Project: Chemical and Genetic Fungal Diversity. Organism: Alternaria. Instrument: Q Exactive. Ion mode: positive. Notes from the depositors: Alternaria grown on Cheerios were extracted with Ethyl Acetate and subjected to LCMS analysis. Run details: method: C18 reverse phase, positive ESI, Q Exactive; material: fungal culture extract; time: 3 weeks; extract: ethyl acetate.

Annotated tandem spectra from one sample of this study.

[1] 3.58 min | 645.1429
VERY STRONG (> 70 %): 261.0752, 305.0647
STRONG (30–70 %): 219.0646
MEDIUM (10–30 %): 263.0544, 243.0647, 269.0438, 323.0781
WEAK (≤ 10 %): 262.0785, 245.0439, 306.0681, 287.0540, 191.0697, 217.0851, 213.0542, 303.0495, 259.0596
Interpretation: The ion is C30H29O16+. (p = 0.94)

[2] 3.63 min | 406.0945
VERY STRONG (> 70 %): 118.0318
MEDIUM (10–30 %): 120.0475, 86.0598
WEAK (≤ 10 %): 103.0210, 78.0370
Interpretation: Fragment formulas: 120.0475 C4H10NOS+, 118.0318 C4H8NOS+, 103.0210 C4H7OS+, 86.0598 C4H8NO+, 78.0370 C2H8NS+. Best ion formula, uncertain: C19H20NO7S+. (p = 0.68)

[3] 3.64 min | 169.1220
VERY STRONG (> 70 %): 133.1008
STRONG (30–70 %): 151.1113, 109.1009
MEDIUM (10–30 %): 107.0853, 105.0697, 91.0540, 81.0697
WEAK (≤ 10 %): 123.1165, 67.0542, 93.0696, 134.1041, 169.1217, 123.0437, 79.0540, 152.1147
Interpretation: Fragment formulas: 151.1113 C10H15O+, 133.1008 C10H13+, 109.1009 C8H13+. The ion is C10H17O2+. Class: Lactones. (p = 1.00)

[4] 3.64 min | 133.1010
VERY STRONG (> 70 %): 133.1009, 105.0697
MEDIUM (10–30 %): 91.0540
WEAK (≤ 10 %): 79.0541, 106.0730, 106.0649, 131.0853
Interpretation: Fragment formulas: 105.0697 C8H9+, 91.0540 C7H7+. The ion is C10H13+. (p = 1.00)

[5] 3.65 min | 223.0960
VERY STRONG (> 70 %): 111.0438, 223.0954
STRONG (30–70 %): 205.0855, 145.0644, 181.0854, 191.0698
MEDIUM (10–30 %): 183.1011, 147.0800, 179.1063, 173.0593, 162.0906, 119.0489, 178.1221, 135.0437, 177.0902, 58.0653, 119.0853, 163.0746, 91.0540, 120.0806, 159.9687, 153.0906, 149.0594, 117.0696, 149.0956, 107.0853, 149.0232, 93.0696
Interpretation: Main product ions: 205.0855 C12H13O3+, 181.0854 C10H13O3+, 145.0644 C10H9O+, 111.0438 C6H7O2+. Formula C12H14O4 ([M+H]+), rings plus double bonds: 6. No structure assigned.

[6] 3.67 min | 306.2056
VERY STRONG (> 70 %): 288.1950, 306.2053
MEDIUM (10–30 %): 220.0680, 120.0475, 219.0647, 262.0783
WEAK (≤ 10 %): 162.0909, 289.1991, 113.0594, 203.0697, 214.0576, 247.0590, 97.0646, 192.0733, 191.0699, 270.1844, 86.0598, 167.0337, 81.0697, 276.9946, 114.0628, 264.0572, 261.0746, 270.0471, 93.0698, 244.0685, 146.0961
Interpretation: The ion is C18H28NO3+. (p = 0.97)

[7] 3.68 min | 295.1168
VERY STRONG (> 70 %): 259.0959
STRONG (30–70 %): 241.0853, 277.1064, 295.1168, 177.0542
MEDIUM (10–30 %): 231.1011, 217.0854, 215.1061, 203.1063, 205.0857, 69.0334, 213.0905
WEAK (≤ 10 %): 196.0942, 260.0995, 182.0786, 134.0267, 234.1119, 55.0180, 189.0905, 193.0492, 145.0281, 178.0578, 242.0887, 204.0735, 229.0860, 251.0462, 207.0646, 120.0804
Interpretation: C15H19O6+; most likely C15H18O6 as [M+H]+. No structure assigned. (p = 0.96).
Candidates for C15H18O6 [M+H]+, with the chance of each: 29% COc1cc(O)c2c(c1)C1CC(O)C(O)CC1(C)OC2=O; 3% Scytalol A, COc1cc(O)c2c(c1)C(O)C1CC(C)(O)OCC1C2=O; 68% something else

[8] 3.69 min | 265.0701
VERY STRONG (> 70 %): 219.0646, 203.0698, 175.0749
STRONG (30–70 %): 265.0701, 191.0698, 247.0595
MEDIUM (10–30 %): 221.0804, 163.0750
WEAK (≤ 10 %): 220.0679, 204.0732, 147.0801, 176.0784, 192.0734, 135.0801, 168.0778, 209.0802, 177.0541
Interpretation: Fragment formulas: 219.0646 C12H11O4+, 203.0698 C12H11O3+, 175.0749 C11H11O2+. C13H13O6+; most likely C13H12O6 as [M+H]+. No structure assigned. (p = 0.95).
Candidates for C13H12O6 [M+H]+, with the chance of each: 14% COc1cc(O)c2c(c1)C1OC(=O)CC1(C)OC2=O; 86% something else
